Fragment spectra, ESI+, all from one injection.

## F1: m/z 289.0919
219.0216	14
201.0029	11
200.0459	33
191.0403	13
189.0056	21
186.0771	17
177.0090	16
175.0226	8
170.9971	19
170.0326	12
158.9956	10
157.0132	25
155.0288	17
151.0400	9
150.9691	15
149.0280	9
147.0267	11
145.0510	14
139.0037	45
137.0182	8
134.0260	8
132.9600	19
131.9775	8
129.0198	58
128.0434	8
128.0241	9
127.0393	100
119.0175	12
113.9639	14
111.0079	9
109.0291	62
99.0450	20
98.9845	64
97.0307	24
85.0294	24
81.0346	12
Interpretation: Ion formula C12H17O8+; adduct and structure open. It comes off at 0.3 min.
Peaks:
  m/z 81.0346 C5H5O+
  m/z 85.0294 C4H5O2+
  m/z 99.0450 C5H7O2+
  m/z 109.0291 C6H5O2+
  m/z 111.0079 C5H3O3+
  m/z 127.0393 C6H7O3+
  m/z 129.0198 C5H5O4+
  m/z 145.0510 C6H9O4+
  m/z 151.0400 C8H7O3+
  m/z 157.0132 C6H5O5+

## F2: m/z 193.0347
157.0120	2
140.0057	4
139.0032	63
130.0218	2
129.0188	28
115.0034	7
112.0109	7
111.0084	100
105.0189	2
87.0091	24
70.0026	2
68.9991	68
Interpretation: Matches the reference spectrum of Citric acid. Formula C6H8O7, ion [M+H]+, structure O=C(O)CC(O)(CC(=O)O)C(=O)O. A positional isomer or stereoisomer could give the same spectrum. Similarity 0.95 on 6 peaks. It comes off at 0.4 min.
Peaks:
  m/z 87.0091 C3H3O3+
  m/z 111.0084 C5H3O3+ (loss of CH6O4)
  m/z 115.0034 C4H3O4+ (loss of C2H6O3)
  m/z 129.0188 C5H5O4+ (loss of CH2O2 + H2O)

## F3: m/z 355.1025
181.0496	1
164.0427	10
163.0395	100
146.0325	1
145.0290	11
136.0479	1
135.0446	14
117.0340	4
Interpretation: Level 2: Chlorogenic Acid | C16H18O9 | [M+H]+ | O=C(C=Cc1ccc(O)c(O)c1)OC1CC(O)(C(=O)O)CC(O)C1O Could also be Cryptochlorogenic acid (O=C(C=Cc1ccc(O)c(O)c1)OC1C(O)CC(O)(C(=O)O)CC1O). Compound class: Organic oxygen compounds / Organooxygen compounds. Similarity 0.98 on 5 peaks. It comes off at 2.6 min.
Peaks:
  m/z 117.0340 C8H5O+
  m/z 135.0446 C8H7O2+
  m/z 145.0290 C9H5O2+
  m/z 163.0395 C9H7O3+

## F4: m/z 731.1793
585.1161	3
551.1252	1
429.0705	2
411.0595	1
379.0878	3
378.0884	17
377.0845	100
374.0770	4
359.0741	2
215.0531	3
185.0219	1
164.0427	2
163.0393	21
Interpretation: Ion formula C32H36NaO18+; adduct and structure open. Class: Organooxygen compounds. It comes off at 2.6 min.
Peaks:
  m/z 163.0393 C9H7O3+
  m/z 377.0845 C25H13O4+

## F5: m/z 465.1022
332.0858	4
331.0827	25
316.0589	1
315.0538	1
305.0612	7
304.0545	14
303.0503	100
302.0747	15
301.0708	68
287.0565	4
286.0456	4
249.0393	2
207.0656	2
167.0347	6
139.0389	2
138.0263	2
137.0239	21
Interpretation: Ion formula C21H21O12+; adduct and structure open. Class: Flavonoids. It comes off at 2.7 min.
Peaks:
  m/z 137.0239 C7H5O3+
  m/z 167.0347 C8H7O4+
  m/z 287.0565 C15H11O6+
  m/z 303.0503 C15H11O7+
  m/z 331.0827 C17H15O7+

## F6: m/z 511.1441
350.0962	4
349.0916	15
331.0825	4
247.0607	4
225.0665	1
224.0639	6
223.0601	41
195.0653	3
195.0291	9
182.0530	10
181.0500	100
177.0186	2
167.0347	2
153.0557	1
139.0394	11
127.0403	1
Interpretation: C23H27O13+; most likely C23H26O13 as [M+H]+. No structure assigned. It comes off at 3.2 min.
Peaks:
  m/z 139.0394 C7H7O3+
  m/z 181.0500 C9H9O4+
  m/z 195.0291 C9H7O5+
  m/z 247.0607 C13H11O5+
Possible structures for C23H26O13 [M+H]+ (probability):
  COc1cc(C(=O)C(=Cc2c(O)cc(O)cc2O)OC2OC(CO)C(O)C(O)C2O)cc(OC)c1O: 0.10
  other: 0.90

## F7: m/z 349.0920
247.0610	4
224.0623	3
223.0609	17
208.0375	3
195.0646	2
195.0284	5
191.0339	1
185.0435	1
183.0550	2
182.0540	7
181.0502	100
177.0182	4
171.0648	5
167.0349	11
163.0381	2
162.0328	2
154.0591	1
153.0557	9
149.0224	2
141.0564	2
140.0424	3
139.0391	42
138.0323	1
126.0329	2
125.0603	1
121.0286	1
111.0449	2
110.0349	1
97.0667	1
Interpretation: Ion formula C17H17O8+; adduct and structure open. Class: Flavonoids. Possibly an in-source product of F6. It comes off at 3.2 min.
Peaks:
  m/z 139.0391 C7H7O3+
  m/z 153.0557 C8H9O3+
  m/z 167.0349 C8H7O4+
  m/z 181.0502 C9H9O4+
  m/z 223.0609 C11H11O5+
  m/z 247.0610 C13H11O5+

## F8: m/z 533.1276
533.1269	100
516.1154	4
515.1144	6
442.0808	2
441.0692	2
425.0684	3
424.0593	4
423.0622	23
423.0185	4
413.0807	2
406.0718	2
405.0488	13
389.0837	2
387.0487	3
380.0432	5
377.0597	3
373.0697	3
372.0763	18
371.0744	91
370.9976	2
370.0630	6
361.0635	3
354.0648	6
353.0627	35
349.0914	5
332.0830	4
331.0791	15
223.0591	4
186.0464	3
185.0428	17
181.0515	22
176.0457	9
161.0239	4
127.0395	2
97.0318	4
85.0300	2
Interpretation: Ion formula C23H26NaO13+; adduct and structure open. It comes off at 3.2 min.
Peaks:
  m/z 161.0239 C9H5O3+
  m/z 176.0457 C8H9NaO3+•
  m/z 181.0515 C9H9O4+
  m/z 185.0428 C6H10NaO5+
  m/z 331.0791 C15H16NaO7+
  m/z 349.0914 C15H18NaO8+
  m/z 371.0744 C17H16NaO8+
  m/z 405.0488 C18H13O11+
  m/z 423.0185 C15H12NaO13+
  m/z 533.1269 C23H26NaO13+ precursor

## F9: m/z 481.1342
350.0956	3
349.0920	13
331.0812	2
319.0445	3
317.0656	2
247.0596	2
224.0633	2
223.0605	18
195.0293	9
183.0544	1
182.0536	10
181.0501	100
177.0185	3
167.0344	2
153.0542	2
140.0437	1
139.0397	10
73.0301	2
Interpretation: C22H25O12+; most likely C22H24O12 as [M+H]+. No structure assigned. It comes off at 3.3 min.
Peaks:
  m/z 139.0397 C7H7O3+
  m/z 181.0501 C9H9O4+
  m/z 195.0293 C9H7O5+
  m/z 223.0605 C11H11O5+

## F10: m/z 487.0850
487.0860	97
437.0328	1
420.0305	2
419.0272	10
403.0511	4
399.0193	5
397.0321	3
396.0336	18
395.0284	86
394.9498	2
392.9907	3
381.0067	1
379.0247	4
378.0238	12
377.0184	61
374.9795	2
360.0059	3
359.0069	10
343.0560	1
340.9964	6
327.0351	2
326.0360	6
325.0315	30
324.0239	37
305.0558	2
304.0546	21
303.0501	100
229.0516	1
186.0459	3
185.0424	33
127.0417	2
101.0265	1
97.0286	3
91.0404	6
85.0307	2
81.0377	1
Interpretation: [M+Na]+ of C21H20O12: Hyperoside, O=c1c(OC2OC(CO)C(O)C(O)C2O)c(-c2ccc(O)c(O)c2)oc2cc(O)cc(O)c12, or an isomer much like it. Class: Flavonoids. It comes off at 3.4 min.
Peaks:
  m/z 91.0404 C3H7O3+
  m/z 185.0424 C6H10NaO5+
  m/z 303.0501 C13H12NaO7+
  m/z 395.0284 C16H11O12+ (loss of C5H9Na)
  m/z 487.0860 C21H20NaO12+ precursor
Possible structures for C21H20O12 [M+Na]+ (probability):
  Hyperoside, O=c1c(OC2OC(CO)C(O)C(O)C2O)c(-c2ccc(O)c(O)c2)oc2cc(O)cc(O)c12: 0.40
  Spiraeoside, O=c1c(O)c(-c2ccc(OC3OC(CO)C(O)C(O)C3O)c(O)c2)oc2cc(O)cc(O)c12: 0.04
  other: 0.56

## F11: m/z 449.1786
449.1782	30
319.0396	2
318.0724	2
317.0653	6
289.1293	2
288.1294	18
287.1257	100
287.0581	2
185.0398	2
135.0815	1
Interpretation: C21H30NaO9+; most likely C21H30O9 as [M+Na]+. No structure assigned. It comes off at 3.4 min.
Peaks:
  m/z 287.1257 C15H20NaO4+
  m/z 317.0653 C14H14NaO7+
  m/z 449.1782 C21H30NaO9+ precursor

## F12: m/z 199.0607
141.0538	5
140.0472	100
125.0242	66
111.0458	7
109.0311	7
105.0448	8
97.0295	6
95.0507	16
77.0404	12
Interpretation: C9H10O5, seen as [M+H]+. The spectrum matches Syringic acid, C(=O)(O)c1cc(OC)c(O)c(OC)c1 (MSI level 2). Class: Benzenoids > Benzene and substituted derivatives. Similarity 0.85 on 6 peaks. It comes off at 3.5 min.
Peaks:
  m/z 95.0507 C6H7O+
  m/z 97.0295 C5H5O2+
  m/z 125.0242 C6H5O3+ (loss of C3H6O2)
  m/z 140.0472 C7H8O3+•

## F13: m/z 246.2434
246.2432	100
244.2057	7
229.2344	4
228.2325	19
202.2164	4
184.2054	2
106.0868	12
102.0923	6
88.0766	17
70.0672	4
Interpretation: Ion formula C14H32NO2+; adduct and structure open. It comes off at 4.6 min.
Peaks:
  m/z 228.2325 C14H30NO+ (loss of H2O)
  m/z 246.2432 C14H32NO2+ precursor

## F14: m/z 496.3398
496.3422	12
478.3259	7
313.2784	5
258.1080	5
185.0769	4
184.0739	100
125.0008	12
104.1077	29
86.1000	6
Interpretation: Level 3: LPC 16:0 | C24H50NO7P | [M+H]+. It comes off at 6.6 min.
Peaks:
  m/z 104.1077 C5H14NO+
  m/z 125.0008 C2H6O4P+
  m/z 184.0739 C5H15NO4P+
  m/z 496.3422 C24H51NO7P+ precursor

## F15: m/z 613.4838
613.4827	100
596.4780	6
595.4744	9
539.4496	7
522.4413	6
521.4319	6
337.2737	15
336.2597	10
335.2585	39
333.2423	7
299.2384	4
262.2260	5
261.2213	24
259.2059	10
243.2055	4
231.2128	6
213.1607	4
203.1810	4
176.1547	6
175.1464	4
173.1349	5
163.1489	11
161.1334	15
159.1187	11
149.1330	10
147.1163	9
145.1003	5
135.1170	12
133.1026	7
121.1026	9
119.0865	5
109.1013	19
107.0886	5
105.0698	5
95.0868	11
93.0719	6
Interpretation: C39H65O5+; most likely C39H64O5 as [M+H]+. No structure assigned. It comes off at 9.2 min.
Peaks:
  m/z 95.0868 C7H11+
  m/z 105.0698 C8H9+
  m/z 109.1013 C8H13+
  m/z 119.0865 C9H11+
  m/z 121.1026 C9H13+
  m/z 133.1026 C10H13+
  m/z 135.1170 C10H15+
  m/z 149.1330 C11H17+
  m/z 159.1187 C12H15+
  m/z 161.1334 C12H17+
  m/z 163.1489 C12H19+
  m/z 203.1810 C15H23+
  m/z 231.2128 C17H27+
  m/z 259.2059 C18H27O+
  m/z 299.2384 C21H31O+
  m/z 335.2585 C21H35O3+
  m/z 539.4496 C36H59O3+ (loss of C3H6O2)
  m/z 595.4744 C39H63O4+ (loss of H2O)
  m/z 613.4827 C39H65O5+ precursor

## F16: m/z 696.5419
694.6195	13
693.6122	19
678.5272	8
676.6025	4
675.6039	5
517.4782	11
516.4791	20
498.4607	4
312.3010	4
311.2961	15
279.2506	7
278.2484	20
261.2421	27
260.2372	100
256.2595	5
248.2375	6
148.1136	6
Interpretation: C40H74NO8+; most likely C40H73NO8 as [M+H]+. No structure assigned. Class: Sphingolipids. It comes off at 9.4 min.
Peaks:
  m/z 148.1136 C10H14N+
  m/z 248.2375 C17H30N+
  m/z 278.2484 C18H32NO+
  m/z 311.2961 C20H39O2+
  m/z 516.4791 C34H62NO2+
  m/z 517.4782 C38H61+

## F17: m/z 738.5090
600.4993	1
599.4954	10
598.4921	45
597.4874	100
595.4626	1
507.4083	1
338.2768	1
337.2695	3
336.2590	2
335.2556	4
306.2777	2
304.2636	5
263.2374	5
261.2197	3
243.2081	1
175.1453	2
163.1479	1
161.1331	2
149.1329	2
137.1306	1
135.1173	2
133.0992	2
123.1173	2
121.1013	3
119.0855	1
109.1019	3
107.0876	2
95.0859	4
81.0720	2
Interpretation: phosphatidylethanolamine; PE 36:5; C41H72NO8P; [M+H]+. It comes off at 9.7 min.
Peaks:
  m/z 95.0859 C7H11+
  m/z 263.2374 C18H31O+

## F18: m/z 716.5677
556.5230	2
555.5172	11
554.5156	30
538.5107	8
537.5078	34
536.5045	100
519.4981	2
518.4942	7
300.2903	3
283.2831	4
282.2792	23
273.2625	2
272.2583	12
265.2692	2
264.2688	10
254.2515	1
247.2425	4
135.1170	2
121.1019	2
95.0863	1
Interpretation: Ion formula C40H78NO9+; adduct and structure open. Class: Sphingolipids. It comes off at 9.7 min.
Peaks:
  m/z 247.2425 C18H31+
  m/z 264.2688 C18H34N+
  m/z 518.4942 C34H64NO2+
  m/z 536.5045 C34H66NO3+
  m/z 554.5156 C34H68NO4+

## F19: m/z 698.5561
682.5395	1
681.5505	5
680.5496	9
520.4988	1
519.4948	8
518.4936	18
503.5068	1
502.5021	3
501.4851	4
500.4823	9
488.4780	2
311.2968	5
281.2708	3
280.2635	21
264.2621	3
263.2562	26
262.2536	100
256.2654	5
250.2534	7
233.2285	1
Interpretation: C40H76NO8+; most likely C40H75NO8 as [M+H]+. No structure assigned. It comes off at 9.7 min.
Peaks:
  m/z 250.2534 C17H32N+
  m/z 256.2654 C16H34NO+
  m/z 262.2536 C18H32N+
  m/z 311.2968 C20H39O2+
  m/z 680.5496 C40H74NO7+ (loss of H2O)

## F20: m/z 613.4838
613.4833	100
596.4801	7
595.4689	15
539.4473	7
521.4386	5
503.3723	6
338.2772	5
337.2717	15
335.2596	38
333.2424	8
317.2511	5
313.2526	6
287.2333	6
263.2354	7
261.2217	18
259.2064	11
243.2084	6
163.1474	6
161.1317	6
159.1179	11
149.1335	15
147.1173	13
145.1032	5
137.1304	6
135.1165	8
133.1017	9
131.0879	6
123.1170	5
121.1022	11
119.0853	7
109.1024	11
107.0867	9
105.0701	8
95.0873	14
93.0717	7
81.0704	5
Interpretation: C39H65O5+; most likely C39H64O5 as [M+H]+. No structure assigned. Class: Glycerolipids. It comes off at 9.8 min.
Peaks:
  m/z 81.0704 C6H9+
  m/z 105.0701 C8H9+
  m/z 107.0867 C8H11+
  m/z 109.1024 C8H13+
  m/z 119.0853 C9H11+
  m/z 121.1022 C9H13+
  m/z 123.1170 C9H15+
  m/z 133.1017 C10H13+
  m/z 147.1173 C11H15+
  m/z 149.1335 C11H17+
  m/z 159.1179 C12H15+
  m/z 259.2064 C18H27O+
  m/z 261.2217 C18H29O+
  m/z 335.2596 C21H35O3+
  m/z 521.4386 C36H57O2+ (loss of C3H8O3)
  m/z 539.4473 C36H59O3+ (loss of C3H6O2)
  m/z 613.4833 C39H65O5+ precursor

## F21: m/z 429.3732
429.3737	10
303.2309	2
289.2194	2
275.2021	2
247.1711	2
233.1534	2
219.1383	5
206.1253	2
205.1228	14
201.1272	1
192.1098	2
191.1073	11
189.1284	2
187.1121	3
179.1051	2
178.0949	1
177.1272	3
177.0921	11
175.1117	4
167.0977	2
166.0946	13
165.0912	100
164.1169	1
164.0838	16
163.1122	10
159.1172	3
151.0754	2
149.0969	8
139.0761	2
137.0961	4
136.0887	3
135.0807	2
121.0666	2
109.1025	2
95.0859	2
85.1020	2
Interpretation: C29H49O2+; most likely C29H48O2 as [M+H]+. No structure assigned. Class: Prenol lipids. It comes off at 10.7 min.
Peaks:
  m/z 137.0961 C9H13O+
  m/z 149.0969 C10H13O+
  m/z 163.1122 C11H15O+
  m/z 164.0838 C10H12O2+•
  m/z 165.0912 C10H13O2+
  m/z 177.0921 C11H13O2+
  m/z 191.1073 C12H15O2+
  m/z 205.1228 C13H17O2+
  m/z 219.1383 C14H19O2+
  m/z 429.3737 C29H49O2+ precursor
Possible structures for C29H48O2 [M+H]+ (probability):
  C=C(C)CCCC(C)CCCC(C)CCCC1(C)CCc2c(C)c(O)c(C)c(C)c2O1: 0.30
  C=C(C)C(CCC(C)CCCC(C)C)CCC1(C)CCc2c(C)c(O)c(C)c(C)c2O1: 0.03
  other: 0.67

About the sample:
Source given for the study: food metagenome
Acquired on: maXis
Preparation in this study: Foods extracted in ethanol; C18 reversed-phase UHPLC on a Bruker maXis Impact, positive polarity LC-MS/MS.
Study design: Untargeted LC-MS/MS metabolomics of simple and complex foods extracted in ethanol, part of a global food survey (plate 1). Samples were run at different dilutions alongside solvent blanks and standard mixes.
This injection: method: C18 RP-UHPLC, positive mode, maXis Impact; material: food; extract: ethanol; dose: 25x dilution
Dataset: FOOD Project - Plate 1
Keywords: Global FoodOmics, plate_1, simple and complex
